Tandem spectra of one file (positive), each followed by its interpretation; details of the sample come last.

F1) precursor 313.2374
109.1011 89 C8H13+
123.0803 100 C8H11O+
128.9206 83
The ion is C18H33O4+. Elutes at 29.6 min. Collision energy 30.

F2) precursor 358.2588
51.0667 51
74.0964 75 C4H12N+
88.1117 100 C5H14N+
102.1278 60 C6H16N+
The ion is C19H36NO5+. Elutes at 29.0 min. Collision energy 30.

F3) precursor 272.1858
64.9548 28
111.0439 70 C6H7O2+
167.1068 100 C10H15O2+
209.1183 27
The ion is C14H26NO4+. Elutes at 29.7 min. Collision energy 30.

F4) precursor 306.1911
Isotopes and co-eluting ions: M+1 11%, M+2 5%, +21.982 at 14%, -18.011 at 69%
99.0437 84 C5H7O2+
113.0591 100 C6H9O2+
137.8666 66
166.2088 67
The ion is C14H28NO6+. Elutes at 28.9 min. Collision energy 30.

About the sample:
Sample origin: Caenorhabditis elegans
Instrument: Thermo Orbitrap ID-X Tribrid
Genotype: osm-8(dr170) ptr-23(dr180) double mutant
Material: whole worms (day 1 adults)
Method: positive mode lipidomics, C18
Time: day 1 adult
Medium: NGM plates with OP50, 51 mM NaCl
Sample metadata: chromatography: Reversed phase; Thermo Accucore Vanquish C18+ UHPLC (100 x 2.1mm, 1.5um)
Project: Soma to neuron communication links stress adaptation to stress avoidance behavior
